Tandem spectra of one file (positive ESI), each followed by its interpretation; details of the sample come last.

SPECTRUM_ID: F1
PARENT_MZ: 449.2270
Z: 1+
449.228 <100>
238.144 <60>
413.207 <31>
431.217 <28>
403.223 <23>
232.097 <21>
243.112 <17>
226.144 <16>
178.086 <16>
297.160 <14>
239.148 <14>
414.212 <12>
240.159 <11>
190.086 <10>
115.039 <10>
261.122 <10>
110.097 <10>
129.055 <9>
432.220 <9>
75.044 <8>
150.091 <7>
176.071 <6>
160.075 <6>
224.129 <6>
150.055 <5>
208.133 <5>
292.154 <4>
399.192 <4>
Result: Ion C23H33N2O7+, likely [M+H]+ of C23H32N2O7; structure open. Estimated probability 0.97. tR 13.4 min.

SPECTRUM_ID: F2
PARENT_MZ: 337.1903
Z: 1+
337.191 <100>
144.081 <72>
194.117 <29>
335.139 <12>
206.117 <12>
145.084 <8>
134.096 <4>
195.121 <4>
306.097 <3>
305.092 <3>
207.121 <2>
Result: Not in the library, but it fragments like Yohimbine (COC(=O)C1C(O)CCC2CN3CCc4c([nH]c5ccccc45)C3CC21) offset by -18.0106 = -H2O. That gives C21H25N2O2+. Suggests water lost: an anhydro form, or an in-source dehydration ion of the same compound. The scaffold is a hypothesis. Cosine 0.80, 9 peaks. tR 13.4 min.

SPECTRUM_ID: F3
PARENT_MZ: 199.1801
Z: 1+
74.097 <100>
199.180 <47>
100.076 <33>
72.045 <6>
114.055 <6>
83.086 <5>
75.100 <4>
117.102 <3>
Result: Fragment formulas: 100.076 C5H10NO+, 74.097 C4H12N+. Ion C11H23N2O+, likely [M+H]+ of C11H22N2O; structure open. Likely class: Organic carbonic acids and derivatives. Estimated probability 0.96. tR 13.5 min.
Possible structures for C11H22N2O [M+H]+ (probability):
3-cyclohexyl-1,1-diethylurea, CCN(CC)C(=O)NC1CCCCC1, p=0.20
not listed, p=0.80

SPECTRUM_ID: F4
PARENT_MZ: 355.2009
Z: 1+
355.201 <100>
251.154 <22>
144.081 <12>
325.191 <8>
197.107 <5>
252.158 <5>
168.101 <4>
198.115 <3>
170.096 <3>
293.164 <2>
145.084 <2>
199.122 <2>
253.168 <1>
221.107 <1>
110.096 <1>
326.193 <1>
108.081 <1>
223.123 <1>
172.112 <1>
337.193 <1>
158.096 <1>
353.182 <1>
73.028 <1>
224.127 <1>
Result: The ion is C21H27N2O3+. Estimated probability 1.00. tR 13.5 min.

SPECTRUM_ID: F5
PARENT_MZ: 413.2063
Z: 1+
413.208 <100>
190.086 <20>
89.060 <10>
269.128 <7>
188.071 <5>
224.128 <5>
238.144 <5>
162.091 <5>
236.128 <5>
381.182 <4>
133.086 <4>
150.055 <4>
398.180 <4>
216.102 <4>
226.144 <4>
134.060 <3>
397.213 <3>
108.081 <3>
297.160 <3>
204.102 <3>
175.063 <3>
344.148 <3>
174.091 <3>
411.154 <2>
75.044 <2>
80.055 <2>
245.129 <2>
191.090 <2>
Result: Peaks explained: 269.128 C16H17N2O2+, 238.144 C13H20NO3+, 224.128 C12H18NO3+, 190.086 C11H12NO2+, 188.071 C11H10NO2+, 162.091 C10H12NO+. Ion C23H29N2O5+, likely [M+H]+ of C23H28N2O5; structure open. Estimated probability 0.97. tR 13.5 min.
Possible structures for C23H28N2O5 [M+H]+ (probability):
C=CC1CN2CCC3(Nc4cccc(OC)c4C3=O)C2CC1C(=COC)C(=O)OC (in silico), p=0.19
CCC1CN2CCC3C(=Nc4cc5c(cc43)OCO5)C2CC1C(=COC)C(=O)OC, p=0.05
not listed, p=0.76

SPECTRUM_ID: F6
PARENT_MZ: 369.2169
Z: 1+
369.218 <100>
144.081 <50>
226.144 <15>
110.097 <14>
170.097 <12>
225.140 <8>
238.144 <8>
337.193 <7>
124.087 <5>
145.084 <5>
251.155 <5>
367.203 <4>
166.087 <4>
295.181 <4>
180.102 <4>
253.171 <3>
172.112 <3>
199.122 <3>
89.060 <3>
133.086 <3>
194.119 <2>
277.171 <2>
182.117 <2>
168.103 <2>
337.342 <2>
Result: Peaks explained: 238.144 C13H20NO3+, 226.144 C12H20NO3+, 225.140 C15H17N2+, 170.097 C12H12N+, 144.081 C10H10N+, 110.097 C7H12N+. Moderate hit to Hirsutine, CCC1CN2CCc3c([nH]c4ccccc34)C2CC1C(=COC)C(=O)OC; C22H28N2O3 as [M+H]+. The formula is firmer than the structure. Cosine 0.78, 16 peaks. tR 13.5 min.

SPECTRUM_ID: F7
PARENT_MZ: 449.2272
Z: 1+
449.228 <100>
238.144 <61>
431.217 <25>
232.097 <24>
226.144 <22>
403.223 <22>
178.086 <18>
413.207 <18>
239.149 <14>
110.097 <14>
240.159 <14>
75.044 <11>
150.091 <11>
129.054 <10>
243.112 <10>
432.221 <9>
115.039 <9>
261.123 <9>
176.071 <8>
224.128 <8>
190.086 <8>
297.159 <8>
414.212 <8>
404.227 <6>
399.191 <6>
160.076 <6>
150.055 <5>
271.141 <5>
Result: Ion C23H33N2O7+, likely [M+H]+ of C23H32N2O7; structure open. Estimated probability 0.97. tR 13.5 min.

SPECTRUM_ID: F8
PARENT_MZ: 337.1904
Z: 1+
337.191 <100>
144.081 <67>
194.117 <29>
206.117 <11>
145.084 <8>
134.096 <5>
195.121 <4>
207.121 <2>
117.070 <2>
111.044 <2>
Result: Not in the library, but it fragments like Yohimbine (COC(=O)C1C(O)CCC2CN3CCc4c([nH]c5ccccc45)C3CC21) offset by -18.0106 = -H2O. Ion formula C21H25N2O2+. Probably water lost: an anhydro form, or an in-source dehydration ion of the same compound; the site is not known. The link is tentative. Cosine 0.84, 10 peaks. tR 13.5 min.

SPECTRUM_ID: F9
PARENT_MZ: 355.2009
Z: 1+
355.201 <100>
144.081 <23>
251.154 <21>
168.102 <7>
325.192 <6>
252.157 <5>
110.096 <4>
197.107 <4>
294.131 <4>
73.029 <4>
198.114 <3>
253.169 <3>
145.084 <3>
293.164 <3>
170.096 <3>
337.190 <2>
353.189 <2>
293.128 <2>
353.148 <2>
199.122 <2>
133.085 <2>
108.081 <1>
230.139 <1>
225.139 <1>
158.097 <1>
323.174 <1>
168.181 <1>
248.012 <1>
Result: The ion is C21H27N2O3+. Estimated probability 1.00. tR 13.5 min.

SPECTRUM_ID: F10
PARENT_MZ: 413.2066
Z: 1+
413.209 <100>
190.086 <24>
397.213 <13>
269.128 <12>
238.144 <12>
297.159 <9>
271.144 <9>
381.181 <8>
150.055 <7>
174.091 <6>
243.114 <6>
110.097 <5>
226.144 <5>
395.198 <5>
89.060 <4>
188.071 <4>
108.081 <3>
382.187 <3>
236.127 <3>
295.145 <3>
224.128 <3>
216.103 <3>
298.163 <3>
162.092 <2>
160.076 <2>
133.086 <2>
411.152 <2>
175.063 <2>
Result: Ion C23H29N2O5+, likely [M+H]+ of C23H28N2O5; structure open. Estimated probability 0.90. tR 13.5 min.

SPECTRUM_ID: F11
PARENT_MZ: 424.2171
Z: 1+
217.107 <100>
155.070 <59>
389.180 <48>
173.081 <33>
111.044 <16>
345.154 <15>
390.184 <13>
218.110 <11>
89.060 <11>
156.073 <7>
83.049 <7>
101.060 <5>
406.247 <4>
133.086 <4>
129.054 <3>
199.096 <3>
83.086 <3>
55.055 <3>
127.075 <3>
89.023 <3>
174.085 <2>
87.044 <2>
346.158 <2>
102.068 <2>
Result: Fragments: 389.180 C18H29O9+, 217.107 C10H17O5+, 173.081 C8H13O4+, 155.070 C8H11O3+. Ion C18H34NO10+, likely [M+NH4]+ of C18H30O10; structure open. Likely class: Carboxylic acids and derivatives. Estimated probability 0.95. tR 13.6 min.
Possible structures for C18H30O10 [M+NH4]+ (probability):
O=C(CCCCC(=O)OCCOC(=O)CCCCC(=O)OCCO)OCCO, p=0.47
O=C(O)CCCCC(=O)OCCOCCOCCOC(=O)CCCCC(=O)O, p=0.06
not listed, p=0.47

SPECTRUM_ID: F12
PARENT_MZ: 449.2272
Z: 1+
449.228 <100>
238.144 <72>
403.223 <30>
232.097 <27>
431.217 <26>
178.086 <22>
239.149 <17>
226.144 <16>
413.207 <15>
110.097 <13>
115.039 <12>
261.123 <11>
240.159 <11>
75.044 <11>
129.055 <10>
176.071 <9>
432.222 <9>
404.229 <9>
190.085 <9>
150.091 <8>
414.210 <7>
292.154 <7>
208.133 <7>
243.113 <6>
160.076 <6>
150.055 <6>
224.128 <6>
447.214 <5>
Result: Main product ions: 431.217 C23H31N2O6+, 403.223 C22H31N2O5+, 238.144 C13H20NO3+, 232.097 C13H14NO3+. Ion C23H33N2O7+, likely [M+H]+ of C23H32N2O7; structure open. Estimated probability 0.97. tR 13.6 min.

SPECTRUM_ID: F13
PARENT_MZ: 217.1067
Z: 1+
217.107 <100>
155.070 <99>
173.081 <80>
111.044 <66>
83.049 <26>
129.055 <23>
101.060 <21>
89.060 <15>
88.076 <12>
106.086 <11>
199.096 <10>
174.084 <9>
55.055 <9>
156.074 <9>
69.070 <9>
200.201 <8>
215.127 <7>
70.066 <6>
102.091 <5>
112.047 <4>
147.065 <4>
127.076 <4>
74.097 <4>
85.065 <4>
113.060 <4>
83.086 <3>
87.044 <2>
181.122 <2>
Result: Fragment formulas: 173.081 C8H13O4+, 155.070 C8H11O3+, 111.044 C6H7O2+, 83.049 C5H7O+. The ion is C10H17O5+. Estimated probability 0.99. May be an in-source fragment of F11. tR 13.6 min.

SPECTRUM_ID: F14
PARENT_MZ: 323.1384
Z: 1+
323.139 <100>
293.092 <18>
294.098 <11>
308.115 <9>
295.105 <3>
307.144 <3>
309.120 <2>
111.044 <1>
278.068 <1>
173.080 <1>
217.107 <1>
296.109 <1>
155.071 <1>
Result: No annotation. tR 13.6 min.

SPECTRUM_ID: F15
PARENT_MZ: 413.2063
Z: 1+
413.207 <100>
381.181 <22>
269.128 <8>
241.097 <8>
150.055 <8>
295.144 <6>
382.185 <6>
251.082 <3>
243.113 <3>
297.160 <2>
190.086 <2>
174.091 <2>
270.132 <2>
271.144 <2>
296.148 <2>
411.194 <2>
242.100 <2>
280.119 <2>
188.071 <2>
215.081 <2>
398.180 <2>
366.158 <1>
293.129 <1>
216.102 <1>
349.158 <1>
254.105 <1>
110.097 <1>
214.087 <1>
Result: Ion C23H29N2O5+, likely [M+H]+ of C23H28N2O5; structure open. Estimated probability 0.95. tR 13.6 min.

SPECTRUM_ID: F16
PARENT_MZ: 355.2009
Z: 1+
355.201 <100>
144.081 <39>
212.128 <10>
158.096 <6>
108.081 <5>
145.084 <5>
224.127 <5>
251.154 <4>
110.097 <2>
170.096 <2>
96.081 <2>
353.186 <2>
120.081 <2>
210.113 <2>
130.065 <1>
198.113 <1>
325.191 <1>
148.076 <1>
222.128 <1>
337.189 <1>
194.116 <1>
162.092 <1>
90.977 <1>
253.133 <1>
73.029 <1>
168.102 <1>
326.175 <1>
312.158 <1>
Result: The ion is C21H27N2O3+. Likely class: Corynanthean-type alkaloids. Estimated probability 1.00. tR 13.6 min.

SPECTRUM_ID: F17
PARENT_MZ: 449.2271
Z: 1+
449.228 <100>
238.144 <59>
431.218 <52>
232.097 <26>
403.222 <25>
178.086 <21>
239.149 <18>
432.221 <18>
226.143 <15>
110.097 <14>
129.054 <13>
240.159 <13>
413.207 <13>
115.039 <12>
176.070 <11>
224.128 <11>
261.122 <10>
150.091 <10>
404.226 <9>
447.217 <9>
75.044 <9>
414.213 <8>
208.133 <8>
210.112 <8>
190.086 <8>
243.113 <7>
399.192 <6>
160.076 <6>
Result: Ion C23H33N2O7+, likely [M+H]+ of C23H32N2O7; structure open. Estimated probability 0.97. tR 13.6 min.

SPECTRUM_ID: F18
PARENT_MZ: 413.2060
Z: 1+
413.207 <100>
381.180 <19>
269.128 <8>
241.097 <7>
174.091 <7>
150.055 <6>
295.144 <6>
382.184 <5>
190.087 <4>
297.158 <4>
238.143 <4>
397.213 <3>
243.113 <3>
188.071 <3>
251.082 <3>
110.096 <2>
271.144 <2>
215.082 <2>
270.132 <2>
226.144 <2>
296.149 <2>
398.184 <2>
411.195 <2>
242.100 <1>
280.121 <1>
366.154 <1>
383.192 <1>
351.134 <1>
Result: Ion C23H29N2O5+, likely [M+H]+ of C23H28N2O5; structure open. Estimated probability 0.95. tR 13.7 min.

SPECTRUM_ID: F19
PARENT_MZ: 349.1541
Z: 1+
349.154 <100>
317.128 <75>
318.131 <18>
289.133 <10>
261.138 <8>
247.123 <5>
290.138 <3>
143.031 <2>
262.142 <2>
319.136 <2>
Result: Fragments: 317.128 C20H17N2O2+, 289.133 C19H17N2O+, 261.138 C18H17N2+, 247.123 C17H15N2+. The ion is C21H21N2O3+. Estimated probability 0.99. tR 13.7 min.
Possible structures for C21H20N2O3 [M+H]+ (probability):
COC(=O)C12CCC=C3CCC(=O)N(C=Cc4c1[nH]c1ccccc41)C32, p=0.15
CC=C1COC(OC)c2c1cc1n(c2=O)CCc2c-1[nH]c1ccccc21, p=0.04
CCC1=CN2CCc3c([nH]c4ccccc34)C2=CC1=C(C=O)C(=O)OC (in silico), p=0.03
not listed, p=0.78

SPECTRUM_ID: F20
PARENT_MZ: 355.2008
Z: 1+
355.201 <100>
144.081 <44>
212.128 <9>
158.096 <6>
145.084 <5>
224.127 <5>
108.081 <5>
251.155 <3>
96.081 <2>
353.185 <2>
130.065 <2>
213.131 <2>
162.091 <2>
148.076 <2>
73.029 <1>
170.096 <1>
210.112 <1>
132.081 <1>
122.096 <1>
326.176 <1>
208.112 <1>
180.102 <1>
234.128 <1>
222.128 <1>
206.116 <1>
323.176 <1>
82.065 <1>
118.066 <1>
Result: The ion is C21H27N2O3+. Likely class: Corynanthean-type alkaloids. Estimated probability 1.00. tR 13.7 min.

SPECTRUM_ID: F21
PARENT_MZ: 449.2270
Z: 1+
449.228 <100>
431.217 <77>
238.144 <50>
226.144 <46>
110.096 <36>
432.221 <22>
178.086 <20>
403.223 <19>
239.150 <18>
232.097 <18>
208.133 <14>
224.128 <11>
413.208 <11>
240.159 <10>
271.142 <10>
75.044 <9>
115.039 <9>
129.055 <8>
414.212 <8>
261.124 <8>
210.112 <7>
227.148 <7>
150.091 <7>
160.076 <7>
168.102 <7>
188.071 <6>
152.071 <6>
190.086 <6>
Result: Ion C23H33N2O7+, likely [M+H]+ of C23H32N2O7; structure open. Estimated probability 0.97. tR 13.7 min.

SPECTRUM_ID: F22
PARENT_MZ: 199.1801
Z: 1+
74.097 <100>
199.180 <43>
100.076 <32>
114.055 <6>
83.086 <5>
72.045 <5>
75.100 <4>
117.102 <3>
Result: Assigned ions: 100.076 C5H10NO+, 83.086 C6H11+, 74.097 C4H12N+, 72.045 C3H6NO+. Ion C11H23N2O+, likely [M+H]+ of C11H22N2O; structure open. Likely class: Organic carbonic acids and derivatives. Estimated probability 0.95. tR 13.7 min.
Possible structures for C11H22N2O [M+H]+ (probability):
3-cyclohexyl-1,1-diethylurea, CCN(CC)C(=O)NC1CCCCC1, p=0.20
not listed, p=0.80

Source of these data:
Organism: Mitragyna speciosa
Acquired on: Q Exactive Plus
Method: positive mode, Q Exactive Plus
Strain: red vein
Material: leaf
Project: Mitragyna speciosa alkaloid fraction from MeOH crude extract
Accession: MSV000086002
